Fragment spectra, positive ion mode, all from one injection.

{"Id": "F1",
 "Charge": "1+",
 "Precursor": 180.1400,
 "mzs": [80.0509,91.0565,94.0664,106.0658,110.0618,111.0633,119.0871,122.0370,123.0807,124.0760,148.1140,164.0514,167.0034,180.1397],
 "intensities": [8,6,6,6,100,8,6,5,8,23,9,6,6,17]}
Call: Ion formula probably C11H18NO+. Eluted at 4.1 min.

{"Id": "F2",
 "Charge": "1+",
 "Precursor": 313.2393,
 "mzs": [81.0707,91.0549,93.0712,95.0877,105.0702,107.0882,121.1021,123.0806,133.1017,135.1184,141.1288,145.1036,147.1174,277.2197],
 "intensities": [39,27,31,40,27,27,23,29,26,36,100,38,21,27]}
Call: Ion formula C18H33O4+; adduct and structure open. Eluted at 5.6 min.

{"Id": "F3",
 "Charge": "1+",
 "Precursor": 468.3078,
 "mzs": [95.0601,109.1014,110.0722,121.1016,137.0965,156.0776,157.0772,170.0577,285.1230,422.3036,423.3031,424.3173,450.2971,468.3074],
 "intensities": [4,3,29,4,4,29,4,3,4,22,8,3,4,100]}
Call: Ion C24H42N3O6+, likely [M+H]+ of C24H41N3O6; structure open. Eluted at 4.6 min.

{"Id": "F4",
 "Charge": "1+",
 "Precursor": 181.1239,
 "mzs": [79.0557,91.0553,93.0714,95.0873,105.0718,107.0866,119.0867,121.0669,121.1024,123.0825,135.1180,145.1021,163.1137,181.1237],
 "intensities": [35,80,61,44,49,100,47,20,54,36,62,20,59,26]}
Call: [M+H]+ of C11H16O2. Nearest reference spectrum Dihydroactinidiolide, C12(C)CCCC(C)(C)C1=CC(=O)O2; the fit is partial, so an isomer is as likely. Compound class: Organoheterocyclic compounds / Benzofurans. Eluted at 5.1 min.

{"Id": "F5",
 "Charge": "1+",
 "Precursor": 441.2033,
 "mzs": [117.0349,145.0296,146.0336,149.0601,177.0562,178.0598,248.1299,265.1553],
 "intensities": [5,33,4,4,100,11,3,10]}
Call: [M+H]+ of Diferuloyl putrescine (C24H28N2O6); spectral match. COc1cc(C=CC(=O)NCCCCNC(=O)C=Cc2ccc(O)c(OC)c2)ccc1O. Belongs to Phenols. Eluted at 4.6 min.

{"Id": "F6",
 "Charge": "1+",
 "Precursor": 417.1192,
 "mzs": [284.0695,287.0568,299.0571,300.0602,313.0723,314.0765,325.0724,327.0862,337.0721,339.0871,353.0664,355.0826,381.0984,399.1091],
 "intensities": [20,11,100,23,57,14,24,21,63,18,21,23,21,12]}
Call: Ion C21H21O9+, likely [M+H]+ of C21H20O9; structure open. Likely class: Flavonoids. Eluted at 4.7 min.
Possible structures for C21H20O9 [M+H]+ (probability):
  CC1OC(c2c(O)cc(O)c3c(=O)cc(-c4ccc(O)c(O)c4)oc23)CC(O)C1O 0.13
  CC1OC(c2c(O)cc3oc(-c4ccc(O)c(O)c4)cc(=O)c3c2O)CC(O)C1O 0.04
  none of these 0.83

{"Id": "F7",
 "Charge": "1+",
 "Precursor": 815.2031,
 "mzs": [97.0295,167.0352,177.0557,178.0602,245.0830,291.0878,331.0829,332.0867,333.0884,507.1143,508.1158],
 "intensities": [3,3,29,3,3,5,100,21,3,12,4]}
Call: COc1cc(-c2cc(=O)c3c(O)cc(OC4OC(C(=O)O)C(O)C(O)C4OC4OC(COC(=O)C=Cc5ccc(O)cc5)C(O)C(O)C4O)cc3o2)cc(OC)c1O or a close isomer (C38H38O20, [M+H]+). Likely class: Flavonoids. Eluted at 4.4 min.

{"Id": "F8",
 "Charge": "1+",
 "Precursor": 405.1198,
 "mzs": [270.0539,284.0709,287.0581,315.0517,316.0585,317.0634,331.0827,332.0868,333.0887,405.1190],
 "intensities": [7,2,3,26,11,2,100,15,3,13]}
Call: Ion C20H21O9+, likely [M+H]+ of C20H20O9; structure open. Likely class: Flavonoids. Eluted at 4.7 min.

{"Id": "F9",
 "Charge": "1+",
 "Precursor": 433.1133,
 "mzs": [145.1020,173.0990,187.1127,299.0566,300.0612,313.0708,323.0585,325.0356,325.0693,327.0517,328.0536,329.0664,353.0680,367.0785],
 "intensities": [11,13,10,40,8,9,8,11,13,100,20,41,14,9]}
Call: Ion formula C21H21O10+; adduct and structure open. Eluted at 4.1 min.

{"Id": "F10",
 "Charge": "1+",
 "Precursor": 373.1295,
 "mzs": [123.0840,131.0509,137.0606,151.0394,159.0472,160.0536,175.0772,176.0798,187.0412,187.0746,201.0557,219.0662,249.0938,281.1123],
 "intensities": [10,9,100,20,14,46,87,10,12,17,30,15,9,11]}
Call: Ion C20H21O7+, likely [M+H]+ of C20H20O7; structure open. Eluted at 4.8 min.
Possible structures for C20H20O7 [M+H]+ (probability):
  COc1cc(C2OC(=O)C3C(c4ccc(O)c(OC)c4)OCC23)ccc1O 0.33
  COc1cc(C2OC(c3ccc(O)c(OC)c3)C3C(=O)OCC23)ccc1O 0.16
  COc1cc(C2c3cc(O)c(OC)cc3C(O)C3COC(=O)C23)ccc1O 0.05
  none of these 0.46

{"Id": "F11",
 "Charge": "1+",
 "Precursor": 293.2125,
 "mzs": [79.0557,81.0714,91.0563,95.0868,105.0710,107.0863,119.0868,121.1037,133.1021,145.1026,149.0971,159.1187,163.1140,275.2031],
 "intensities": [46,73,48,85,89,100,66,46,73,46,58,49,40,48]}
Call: Ion formula C18H29O3+; adduct and structure open. Likely class: Fatty Acyls. Eluted at 5.0 min.

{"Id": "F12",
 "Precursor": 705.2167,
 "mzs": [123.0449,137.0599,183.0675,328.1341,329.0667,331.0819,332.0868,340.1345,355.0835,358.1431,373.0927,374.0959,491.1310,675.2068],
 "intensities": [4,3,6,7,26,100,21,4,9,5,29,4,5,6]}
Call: Unassigned. Eluted at 4.9 min.

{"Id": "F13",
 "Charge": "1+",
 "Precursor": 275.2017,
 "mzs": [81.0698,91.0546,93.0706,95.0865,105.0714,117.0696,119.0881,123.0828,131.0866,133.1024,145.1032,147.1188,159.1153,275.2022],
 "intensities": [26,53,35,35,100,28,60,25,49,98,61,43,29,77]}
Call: Ion formula C18H27O2+; adduct and structure open. Likely class: Fatty Acyls. Eluted at 5.0 min.

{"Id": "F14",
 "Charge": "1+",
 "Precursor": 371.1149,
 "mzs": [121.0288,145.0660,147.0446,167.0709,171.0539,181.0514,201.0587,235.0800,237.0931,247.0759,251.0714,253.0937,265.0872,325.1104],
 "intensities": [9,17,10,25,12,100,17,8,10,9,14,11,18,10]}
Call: Ion formula C20H19O7+; adduct and structure open. Eluted at 4.0 min.

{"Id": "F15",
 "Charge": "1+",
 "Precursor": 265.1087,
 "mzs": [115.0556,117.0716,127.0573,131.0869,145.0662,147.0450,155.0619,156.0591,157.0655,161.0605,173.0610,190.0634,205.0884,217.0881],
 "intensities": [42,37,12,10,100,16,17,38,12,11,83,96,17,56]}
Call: Ion formula C14H17O5+; adduct and structure open. Eluted at 4.6 min.

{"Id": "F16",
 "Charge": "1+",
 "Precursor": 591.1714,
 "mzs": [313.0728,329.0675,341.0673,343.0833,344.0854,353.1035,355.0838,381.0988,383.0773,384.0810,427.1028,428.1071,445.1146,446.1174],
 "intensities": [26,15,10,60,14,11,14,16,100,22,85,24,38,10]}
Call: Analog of Cassiaoccidentalin A (CC1OC(c2c(O)cc3oc(-c4ccc(O)cc4)cc(=O)c3c2O)C(OC2OC(C)C(O)C(O)C2O)C(=O)C1O); mass difference +30.0106, +CH2O. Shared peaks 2, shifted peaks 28. Ion C28H31O14+, neutral C28H30O14. The link is tentative. Eluted at 4.4 min.

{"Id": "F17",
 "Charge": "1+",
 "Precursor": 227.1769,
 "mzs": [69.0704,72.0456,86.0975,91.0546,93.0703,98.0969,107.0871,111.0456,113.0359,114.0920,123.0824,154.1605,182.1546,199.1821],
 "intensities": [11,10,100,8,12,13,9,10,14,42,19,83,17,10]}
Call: Ion C12H23N2O2+, likely [M+H]+ of C12H22N2O2; structure open. Likely class: Carboxylic acids and derivatives. Eluted at 4.3 min.
Possible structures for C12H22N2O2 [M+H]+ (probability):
  Cyclo(L-leucyl-leucyl), CC(C)CC1NC(=O)C(CC(C)C)NC1=O 0.51
  Cyclo-(Leu-Ile), CCC(C)C1N=C(O)C(CC(C)C)N=C1O 0.04
  none of these 0.45

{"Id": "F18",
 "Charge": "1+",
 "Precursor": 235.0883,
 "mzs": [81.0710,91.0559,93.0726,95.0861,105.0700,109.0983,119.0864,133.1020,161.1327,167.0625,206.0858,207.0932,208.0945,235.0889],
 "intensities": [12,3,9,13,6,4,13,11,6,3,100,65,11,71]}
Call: Ion C15H11N2O+, likely [M+H]+ of C15H10N2O; structure open. Eluted at 4.2 min.
Possible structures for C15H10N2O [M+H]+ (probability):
  1-(furan-2-yl)-9H-pyrido[3,4-b]indole, c1coc(-c2nccc3c2[nH]c2ccccc23)c1 0.06
  1-(furan-3-yl)-9H-pyrido[3,4-b]indole, c1ccc2c(c1)[nH]c1c(-c3ccoc3)nccc12 0.06
  2,10-dihydropyrrolo[2,3-a]carbazole-3-carbaldehyde, O=CC1=c2ccc3c([nH]c4ccccc43)c2=NC1 0.06
  3,6-dihydropyrrolo[2,3-c]carbazole-1-carbaldehyde, O=Cc1c[nH]c2ccc3[nH]c4ccccc4c3c12 0.05
  C1=COn2ccc3c4ccccc4nc-3c2C=C1 0.03
  none of these 0.74

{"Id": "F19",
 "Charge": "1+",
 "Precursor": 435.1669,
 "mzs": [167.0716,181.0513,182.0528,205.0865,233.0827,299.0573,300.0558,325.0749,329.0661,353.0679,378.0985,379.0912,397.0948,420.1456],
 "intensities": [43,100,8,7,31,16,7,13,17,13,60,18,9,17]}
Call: Ion C22H27O9+, likely [M+H]+ of C22H26O9; structure open. Eluted at 4.2 min.
Possible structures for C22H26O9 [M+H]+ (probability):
  Ciwujiatone, COc1cc(C(=O)C2COC(c3cc(OC)c(O)c(OC)c3)C2CO)cc(OC)c1O 0.36
  none of these 0.64

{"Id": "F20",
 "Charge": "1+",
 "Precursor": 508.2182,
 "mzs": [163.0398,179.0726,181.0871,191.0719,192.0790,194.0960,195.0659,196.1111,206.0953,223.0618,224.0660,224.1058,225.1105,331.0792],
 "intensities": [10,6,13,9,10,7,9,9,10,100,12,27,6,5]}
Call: Ion C25H34NO10+, likely [M+NH4]+ of C25H30O10; structure open. Eluted at 4.2 min.

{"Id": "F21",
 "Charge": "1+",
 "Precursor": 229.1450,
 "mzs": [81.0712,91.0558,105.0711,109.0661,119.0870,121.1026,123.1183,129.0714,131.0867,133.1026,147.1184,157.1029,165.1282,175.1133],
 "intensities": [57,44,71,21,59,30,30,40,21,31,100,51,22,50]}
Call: Ion C12H21O4+, likely [M+H]+ of C12H20O4; structure open. Eluted at 4.8 min.

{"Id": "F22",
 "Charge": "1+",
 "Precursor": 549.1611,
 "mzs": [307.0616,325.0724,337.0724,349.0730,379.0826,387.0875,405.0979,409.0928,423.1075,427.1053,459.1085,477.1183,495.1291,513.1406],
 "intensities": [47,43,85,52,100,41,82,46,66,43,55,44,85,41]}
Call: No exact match. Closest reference: Isoschaftoside, O=c1cc(-c2ccc(O)cc2)oc2c(C3OC(CO)C(O)C(O)C3O)c(O)c(C3OCC(O)C(O)C3O)c(O)c12 ([M+H]+ 565.1552), shifted by -15.9949 (-O). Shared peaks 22, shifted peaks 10. That gives C26H28O13 ([M+H]+). The formula is firmer than the structure. Eluted at 3.9 min.

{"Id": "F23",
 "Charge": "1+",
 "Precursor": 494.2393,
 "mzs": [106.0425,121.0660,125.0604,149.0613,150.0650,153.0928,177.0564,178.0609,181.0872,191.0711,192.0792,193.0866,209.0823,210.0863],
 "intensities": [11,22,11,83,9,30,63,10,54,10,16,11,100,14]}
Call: Ion C25H36NO9+, likely [M+NH4]+ of C25H32O9; structure open. Eluted at 4.2 min.
Possible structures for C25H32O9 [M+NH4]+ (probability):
  COc1cc(C(OC(C)=O)C(C)Oc2c(OC)cc(C=CCO)cc2OC)cc(OC)c1OC 0.12
  none of these 0.88

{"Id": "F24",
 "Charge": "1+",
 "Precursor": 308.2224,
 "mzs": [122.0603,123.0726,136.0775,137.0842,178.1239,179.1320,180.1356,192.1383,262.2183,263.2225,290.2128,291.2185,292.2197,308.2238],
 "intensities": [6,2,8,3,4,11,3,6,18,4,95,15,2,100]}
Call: Ion C18H30NO3+, likely [M+H]+ of C18H29NO3; structure open. Likely class: Pyridines and derivatives. Eluted at 4.7 min.

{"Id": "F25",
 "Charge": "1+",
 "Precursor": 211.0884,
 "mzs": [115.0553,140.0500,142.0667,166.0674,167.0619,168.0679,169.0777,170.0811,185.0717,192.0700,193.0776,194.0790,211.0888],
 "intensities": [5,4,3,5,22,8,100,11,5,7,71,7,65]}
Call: Tentative: 1-acetyl beta carboline (C13H10N2O, [M+H]+), CC(=O)c1nccc2c1[nH]c1ccccc12, or a close isomer. Belongs to Alkaloids and derivatives > Harmala alkaloids. Eluted at 5.3 min.

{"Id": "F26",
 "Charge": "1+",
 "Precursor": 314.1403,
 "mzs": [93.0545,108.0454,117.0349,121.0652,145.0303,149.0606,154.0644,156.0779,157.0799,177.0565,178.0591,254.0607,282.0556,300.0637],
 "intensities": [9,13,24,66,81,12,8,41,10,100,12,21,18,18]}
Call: Formula C18H19NO4, ion [M+H]+. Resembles feruloyltyramine (COc1cc(C=CC(=O)NCCc2ccc(O)cc2)ccc1O) but not peak for peak; possibly an isomer. Belongs to Phenols. Eluted at 4.5 min.

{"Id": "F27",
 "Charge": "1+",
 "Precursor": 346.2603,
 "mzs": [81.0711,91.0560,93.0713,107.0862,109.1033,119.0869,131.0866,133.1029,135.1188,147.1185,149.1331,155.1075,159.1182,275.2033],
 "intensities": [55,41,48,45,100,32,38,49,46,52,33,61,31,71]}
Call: Ion C18H36NO5+, likely [M+NH4]+ of C18H32O5; structure open. Likely class: Fatty Acyls. Eluted at 5.0 min.

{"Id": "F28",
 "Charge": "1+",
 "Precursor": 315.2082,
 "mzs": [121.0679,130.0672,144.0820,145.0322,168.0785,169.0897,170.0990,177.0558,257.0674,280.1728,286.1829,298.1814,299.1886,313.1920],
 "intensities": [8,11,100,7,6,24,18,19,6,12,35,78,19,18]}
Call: Ion C19H27N2O2+, likely [M+H]+ of C19H26N2O2; structure open. Eluted at 4.5 min.
Possible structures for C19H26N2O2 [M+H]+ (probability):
  O=C(O)CCCCCCCC1NCCc2c1[nH]c1ccccc21 (in silico) 0.14
  none of these 0.86

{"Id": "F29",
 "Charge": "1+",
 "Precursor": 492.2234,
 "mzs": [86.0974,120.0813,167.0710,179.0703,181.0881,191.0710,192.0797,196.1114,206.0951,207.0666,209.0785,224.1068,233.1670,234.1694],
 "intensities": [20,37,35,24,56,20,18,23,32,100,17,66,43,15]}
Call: Ion formula C25H34NO9+; adduct and structure open. Eluted at 4.4 min.

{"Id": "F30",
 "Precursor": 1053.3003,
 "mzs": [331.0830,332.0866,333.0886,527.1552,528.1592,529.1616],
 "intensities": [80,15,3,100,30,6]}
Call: No annotation. Eluted at 5.1 min.

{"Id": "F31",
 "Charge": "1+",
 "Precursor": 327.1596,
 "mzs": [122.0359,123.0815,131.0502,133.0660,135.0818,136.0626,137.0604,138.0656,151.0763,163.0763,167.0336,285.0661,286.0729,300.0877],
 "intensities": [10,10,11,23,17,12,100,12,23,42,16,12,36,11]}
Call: Ion formula C20H23O4+; adduct and structure open. Eluted at 4.2 min.
Possible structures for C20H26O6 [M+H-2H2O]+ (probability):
  Secoisolariciresinol, COc1cc(CC(CO)C(CO)Cc2ccc(O)c(OC)c2)ccc1O 0.30
  none of these 0.70

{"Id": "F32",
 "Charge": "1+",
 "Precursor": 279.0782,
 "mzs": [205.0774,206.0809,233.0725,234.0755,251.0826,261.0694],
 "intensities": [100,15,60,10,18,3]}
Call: Ion C16H11N2O3+, likely [M+H]+ of C16H10N2O3; structure open. Eluted at 5.1 min.
Possible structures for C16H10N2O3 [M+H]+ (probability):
  1-(furan-3-yl)-9H-pyrido[3,4-b]indole-3-carboxylic acid, O=C(O)c1cc2c([nH]c3ccccc32)c(-c2ccoc2)n1 0.17
  Dehydroxymethylflazine, O=C(O)c1cc2c([nH]c3ccccc32)c(-c2ccco2)n1 0.15
  none of these 0.68

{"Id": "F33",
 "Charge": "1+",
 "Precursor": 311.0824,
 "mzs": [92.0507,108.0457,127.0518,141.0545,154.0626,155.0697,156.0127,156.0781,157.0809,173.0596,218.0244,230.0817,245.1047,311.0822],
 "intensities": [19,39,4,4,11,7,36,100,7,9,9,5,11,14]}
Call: Ion formula C12H15N4O4S+; adduct and structure open. Likely class: Benzene and substituted derivatives. Eluted at 4.3 min.

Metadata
Sample origin: Zea mays
Instrument: maXis
Preparation in this study: Foodomics extraction protocol for silage samples; LC-MS on a maXis QTOF instrument.
Treatment: after ensiling
Material: corn silage
Data set: Corn silage samples 2017-2018
MassIVE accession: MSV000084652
